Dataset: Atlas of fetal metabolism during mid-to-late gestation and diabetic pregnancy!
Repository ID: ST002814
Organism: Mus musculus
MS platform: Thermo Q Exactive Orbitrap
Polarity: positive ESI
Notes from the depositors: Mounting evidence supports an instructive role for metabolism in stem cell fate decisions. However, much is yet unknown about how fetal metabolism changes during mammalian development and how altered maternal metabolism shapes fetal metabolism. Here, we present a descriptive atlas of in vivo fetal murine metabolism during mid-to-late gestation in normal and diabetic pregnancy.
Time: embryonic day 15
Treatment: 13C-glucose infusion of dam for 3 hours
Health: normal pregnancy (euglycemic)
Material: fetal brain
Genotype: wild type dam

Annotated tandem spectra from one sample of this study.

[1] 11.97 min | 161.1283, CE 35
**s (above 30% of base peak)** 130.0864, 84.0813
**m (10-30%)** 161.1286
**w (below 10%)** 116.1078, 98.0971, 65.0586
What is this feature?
The ion is C7H17N2O2+. Likely class: Carboxylic acids and derivatives. Estimated probability 1.00.
Annotated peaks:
84.0813 = C5H10N+
98.0971 = C6H12N+
116.1078 = C6H14NO+
130.0864 = C6H12NO2+
161.1286 = C7H17N2O2+ (precursor)

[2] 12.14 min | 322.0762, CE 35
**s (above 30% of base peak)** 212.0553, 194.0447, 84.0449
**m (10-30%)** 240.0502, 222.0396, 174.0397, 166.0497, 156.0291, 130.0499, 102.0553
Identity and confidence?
Ion C11H16NO10+, likely [M+H]+ of C11H15NO10; structure open. Estimated probability 1.00.
Annotated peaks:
84.0449 = C4H6NO+
102.0553 = C4H8NO2+
130.0499 = C5H8NO3+
156.0291 = C6H6NO4+
166.0497 = C8H8NO3+
174.0397 = C6H8NO5+
194.0447 = C9H8NO4+
212.0553 = C9H10NO5+
222.0396 = C10H8NO5+
240.0502 = C10H10NO6+
Candidates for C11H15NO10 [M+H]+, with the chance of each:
O=C(O)CCC(NC(=O)CC(O)(CC(=O)O)C(=O)O)C(=O)O 30%
O=C(O)CCC(NC(=O)C(O)(CC(=O)O)CC(=O)O)C(=O)O 23%
NC(CCC(=O)O)C(=O)OC(CC(=O)O)(CC(=O)O)C(=O)O 5%
not listed 42%

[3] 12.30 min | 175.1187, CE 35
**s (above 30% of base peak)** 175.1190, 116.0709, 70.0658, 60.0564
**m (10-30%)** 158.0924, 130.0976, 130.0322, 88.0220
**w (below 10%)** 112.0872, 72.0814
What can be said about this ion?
Level 2: Arginine | C6H14N4O2 | [M+H]+ | N=C(N)NCCCC(N)C(=O)O.
Annotated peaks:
70.0658 = C4H8N+
72.0814 = C4H10N+
112.0872 = C5H10N3+
116.0709 = C5H10NO2+ (piece *CCCC(N)C(=O)O)
130.0976 = C5H12N3O+
158.0924 = C6H12N3O2+
175.1190 = C6H15N4O2+ (precursor)

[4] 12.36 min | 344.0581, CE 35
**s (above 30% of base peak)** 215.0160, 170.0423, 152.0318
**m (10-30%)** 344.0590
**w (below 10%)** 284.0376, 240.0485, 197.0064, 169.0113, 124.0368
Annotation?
Ion C11H15NNaO10+, likely [M+Na]+ of C11H15NO10; structure open. Estimated probability 0.97.
Annotated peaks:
124.0368 = C4H7NNaO2+
152.0318 = C5H7NNaO3+
170.0423 = C5H9NNaO4+
197.0064 = C6H6NaO6+
215.0160 = C6H8NaO7+
284.0376 = C9H11NNaO8+
344.0590 = C11H15NNaO10+ (precursor)
Candidates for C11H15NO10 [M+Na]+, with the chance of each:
O=C(O)CCC(NC(=O)CC(O)(CC(=O)O)C(=O)O)C(=O)O 16%
O=C(O)CCC(NC(=O)C(O)(CC(=O)O)CC(=O)O)C(=O)O 5%
NC(CCC(=O)OC(CC(=O)O)(CC(=O)O)C(=O)O)C(=O)O 5%
NC(CCC(=O)O)C(=O)OC(CC(=O)O)(CC(=O)O)C(=O)O 4%
not listed 70%

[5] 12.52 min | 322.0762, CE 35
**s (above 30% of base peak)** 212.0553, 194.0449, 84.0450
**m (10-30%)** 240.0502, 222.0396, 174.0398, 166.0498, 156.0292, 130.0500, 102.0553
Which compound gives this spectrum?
Ion C11H16NO10+, likely [M+H]+ of C11H15NO10; structure open. Estimated probability 1.00.
Annotated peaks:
84.0450 = C4H6NO+
102.0553 = C4H8NO2+
130.0500 = C5H8NO3+
156.0292 = C6H6NO4+
166.0498 = C8H8NO3+
174.0398 = C6H8NO5+
194.0449 = C9H8NO4+
212.0553 = C9H10NO5+
222.0396 = C10H8NO5+
240.0502 = C10H10NO6+
Candidates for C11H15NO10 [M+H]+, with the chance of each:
O=C(O)CCC(NC(=O)CC(O)(CC(=O)O)C(=O)O)C(=O)O 30%
O=C(O)CCC(NC(=O)C(O)(CC(=O)O)CC(=O)O)C(=O)O 23%
NC(CCC(=O)O)C(=O)OC(CC(=O)O)(CC(=O)O)C(=O)O 5%
not listed 42%

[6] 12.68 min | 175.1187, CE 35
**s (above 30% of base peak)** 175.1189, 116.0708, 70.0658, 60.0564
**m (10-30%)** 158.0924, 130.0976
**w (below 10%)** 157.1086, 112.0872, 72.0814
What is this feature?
C6H14N4O2, seen as [M+H]+. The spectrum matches Arginine, N=C(N)NCCCC(N)C(=O)O (MSI level 2).
Annotated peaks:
70.0658 = C4H8N+
72.0814 = C4H10N+
112.0872 = C5H10N3+
116.0708 = C5H10NO2+ (piece *CCCC(N)C(=O)O)
130.0976 = C5H12N3O+
157.1086 = C6H13N4O+
158.0924 = C6H12N3O2+
175.1189 = C6H15N4O2+ (precursor)

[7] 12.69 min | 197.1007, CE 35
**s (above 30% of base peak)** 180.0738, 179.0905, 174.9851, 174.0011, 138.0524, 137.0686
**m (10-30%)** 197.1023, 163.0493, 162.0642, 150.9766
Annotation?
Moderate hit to Arginine, NC(CCCNC(=N)N)C(=O)O; C6H14N4O2 as [M+Na]+. The formula is firmer than the structure.
Annotated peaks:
137.0686 = C5H10N2NaO+
138.0524 = C5H9NNaO2+
179.0905 = C6H12N4NaO+
180.0738 = C6H11N3NaO2+
197.1023 = C6H14N4NaO2+ (precursor)

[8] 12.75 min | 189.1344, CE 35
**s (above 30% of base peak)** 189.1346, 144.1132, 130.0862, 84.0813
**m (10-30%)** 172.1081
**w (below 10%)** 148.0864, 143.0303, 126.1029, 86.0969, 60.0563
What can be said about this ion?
[M+H]+, C7H16N4O2, N=C(N)NCCCCC(N)C(=O)O, Homoarginine [level 2].
Annotated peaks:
84.0813 = C5H10N+
86.0969 = C5H12N+
126.1029 = C6H12N3+
130.0862 = C6H12NO2+ (piece *CCCCC(N)C(=O)O)
144.1132 = C6H14N3O+
172.1081 = C7H14N3O2+
189.1346 = C7H17N4O2+ (precursor)

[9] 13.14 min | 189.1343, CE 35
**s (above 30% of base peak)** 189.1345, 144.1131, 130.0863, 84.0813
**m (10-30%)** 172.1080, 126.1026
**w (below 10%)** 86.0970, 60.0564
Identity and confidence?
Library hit: Homoarginine; C7H16N4O2; [M+H]+; N=C(N)NCCCCC(N)C(=O)O.
Annotated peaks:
84.0813 = C5H10N+
86.0970 = C5H12N+
126.1026 = C6H12N3+
130.0863 = C6H12NO2+ (piece *CCCCC(N)C(=O)O)
144.1131 = C6H14N3O+
172.1080 = C7H14N3O2+
189.1345 = C7H17N4O2+ (precursor)

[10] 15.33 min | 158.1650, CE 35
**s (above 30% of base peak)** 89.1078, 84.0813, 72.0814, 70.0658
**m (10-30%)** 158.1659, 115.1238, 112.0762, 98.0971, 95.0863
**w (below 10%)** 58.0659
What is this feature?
Ion C8H20N3+, likely [M+H]+ of C8H19N3; structure open. Estimated probability 0.96.
Annotated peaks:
58.0659 = C3H8N+
70.0658 = C4H8N+
72.0814 = C4H10N+
84.0813 = C5H10N+
89.1078 = C4H13N2+
98.0971 = C6H12N+
115.1238 = C6H15N2+
158.1659 = C8H20N3+ (precursor)
Candidates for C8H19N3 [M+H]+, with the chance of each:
NCC=CCNCCCCN (in silico) 15%
CNCCCNCC=CCN (in silico) 3%
not listed 82%

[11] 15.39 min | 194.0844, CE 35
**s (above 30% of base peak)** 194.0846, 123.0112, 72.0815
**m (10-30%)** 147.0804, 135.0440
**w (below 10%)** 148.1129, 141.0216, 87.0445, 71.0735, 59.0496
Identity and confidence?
Ion formula probably C7H16NO3S+. Estimated probability 0.77.
Annotated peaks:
72.0815 = C4H10N+
87.0445 = C4H7O2+
123.0112 = C3H7O3S+
194.0846 = C7H16NO3S+ (precursor)

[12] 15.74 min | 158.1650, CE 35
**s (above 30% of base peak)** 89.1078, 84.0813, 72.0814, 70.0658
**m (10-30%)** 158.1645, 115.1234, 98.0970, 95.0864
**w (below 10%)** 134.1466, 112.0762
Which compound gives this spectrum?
Ion C8H20N3+, likely [M+H]+ of C8H19N3; structure open. Estimated probability 0.96.
Annotated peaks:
70.0658 = C4H8N+
72.0814 = C4H10N+
84.0813 = C5H10N+
89.1078 = C4H13N2+
98.0970 = C6H12N+
115.1234 = C6H15N2+
158.1645 = C8H20N3+ (precursor)
Candidates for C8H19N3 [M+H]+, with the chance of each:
NCC=CCNCCCCN (in silico) 15%
CNCCCNCC=CCN (in silico) 3%
not listed 82%

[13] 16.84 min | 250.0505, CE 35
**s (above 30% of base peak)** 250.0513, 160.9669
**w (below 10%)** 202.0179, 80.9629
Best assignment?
The ion is C7H17KNO4S+. This ion alone may not settle the call. Estimated probability 0.97.
Annotated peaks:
160.9669 = C3H6KO3S+
250.0513 = C7H17KNO4S+ (precursor)

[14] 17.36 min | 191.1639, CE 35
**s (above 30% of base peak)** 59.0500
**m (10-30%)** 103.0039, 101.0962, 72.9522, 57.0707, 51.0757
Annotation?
Ion C10H23O3+, likely [M+H]+ of C10H22O3; structure open. Likely class: Organooxygen compounds. Estimated probability 0.95.
Annotated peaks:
57.0707 = C4H9+
59.0500 = C3H7O+
101.0962 = C6H13O+

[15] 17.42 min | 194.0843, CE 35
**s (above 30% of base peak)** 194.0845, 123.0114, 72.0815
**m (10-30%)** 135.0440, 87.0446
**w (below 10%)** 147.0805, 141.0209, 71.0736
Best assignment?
Ion formula probably C7H16NO3S+. Estimated probability 0.77.
Annotated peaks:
72.0815 = C4H10N+
87.0446 = C4H7O2+
123.0114 = C3H7O3S+
194.0845 = C7H16NO3S+ (precursor)

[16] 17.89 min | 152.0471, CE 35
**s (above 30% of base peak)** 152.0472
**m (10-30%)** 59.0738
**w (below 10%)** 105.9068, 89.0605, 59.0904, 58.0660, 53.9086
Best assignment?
The ion is C6H11KNO+. This ion alone may not settle the call. Estimated probability 0.90.
Annotated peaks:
58.0660 = C3H8N+
152.0472 = C6H11KNO+ (precursor)

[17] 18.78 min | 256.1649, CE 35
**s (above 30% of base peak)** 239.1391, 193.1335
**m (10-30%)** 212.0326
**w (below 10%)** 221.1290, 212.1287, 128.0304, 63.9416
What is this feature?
Ion C12H22N3O3+, likely [M+NH4]+ of C12H18N2O3; structure open. Estimated probability 0.94.
Annotated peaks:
193.1335 = C11H17N2O+
212.1287 = C11H18NO3+
221.1290 = C12H17N2O2+
239.1391 = C12H19N2O3+

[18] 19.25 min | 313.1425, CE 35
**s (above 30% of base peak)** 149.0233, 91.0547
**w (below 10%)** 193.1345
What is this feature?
The ion is C19H21O4+. Estimated probability 1.00.
Annotated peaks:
91.0547 = C7H7+
149.0233 = C8H5O3+

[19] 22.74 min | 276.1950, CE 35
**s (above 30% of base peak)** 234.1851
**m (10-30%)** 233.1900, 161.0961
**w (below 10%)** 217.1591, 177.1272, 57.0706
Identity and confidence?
The ion is C17H26NO2+. Estimated probability 0.99.
Annotated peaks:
57.0706 = C4H9+
161.0961 = C11H13O+
177.1272 = C12H17O+
217.1591 = C15H21O+
233.1900 = C16H25O+
234.1851 = C15H24NO+

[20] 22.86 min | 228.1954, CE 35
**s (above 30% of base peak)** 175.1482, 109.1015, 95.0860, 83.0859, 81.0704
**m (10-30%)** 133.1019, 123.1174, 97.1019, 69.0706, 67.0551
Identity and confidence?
The ion is C13H26NO2+. Estimated probability 1.00.
Annotated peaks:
67.0551 = C5H7+
69.0706 = C5H9+
81.0704 = C6H9+
83.0859 = C6H11+
95.0860 = C7H11+
97.1019 = C7H13+
109.1015 = C8H13+
123.1174 = C9H15+
133.1019 = C10H13+
175.1482 = C13H19+

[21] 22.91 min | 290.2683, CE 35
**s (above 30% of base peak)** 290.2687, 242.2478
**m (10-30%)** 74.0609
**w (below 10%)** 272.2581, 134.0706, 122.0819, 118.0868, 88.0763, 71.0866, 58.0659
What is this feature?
The ion is C16H36NO3+. Estimated probability 0.99.
Annotated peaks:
58.0659 = C3H8N+
74.0609 = C3H8NO+
88.0763 = C4H10NO+
118.0868 = C5H12NO2+
122.0819 = C4H12NO3+
242.2478 = C15H32NO+
272.2581 = C16H34NO2+
290.2687 = C16H36NO3+ (precursor)

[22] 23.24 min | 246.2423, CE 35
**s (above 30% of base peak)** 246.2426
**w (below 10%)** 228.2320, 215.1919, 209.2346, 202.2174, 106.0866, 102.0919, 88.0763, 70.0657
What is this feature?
The ion is C14H32NO2+. Estimated probability 1.00.
Annotated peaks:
202.2174 = C12H28NO+
228.2320 = C14H30NO+
246.2426 = C14H32NO2+ (precursor)

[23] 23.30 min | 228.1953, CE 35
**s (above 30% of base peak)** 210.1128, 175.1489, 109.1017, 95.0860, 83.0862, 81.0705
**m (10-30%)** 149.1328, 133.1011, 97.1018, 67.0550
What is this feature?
The ion is C13H26NO2+. Estimated probability 1.00.
Annotated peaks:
67.0550 = C5H7+
81.0705 = C6H9+
83.0862 = C6H11+
95.0860 = C7H11+
97.1018 = C7H13+
109.1017 = C8H13+
133.1011 = C10H13+
149.1328 = C11H17+
175.1489 = C13H19+

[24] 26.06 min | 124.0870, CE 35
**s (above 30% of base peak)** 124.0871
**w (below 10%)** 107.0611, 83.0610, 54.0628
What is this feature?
The ion is C6H10N3+. Estimated probability 1.00.
Annotated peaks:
83.0610 = C4H7N2+
107.0611 = C6H7N2+
124.0871 = C6H10N3+ (precursor)
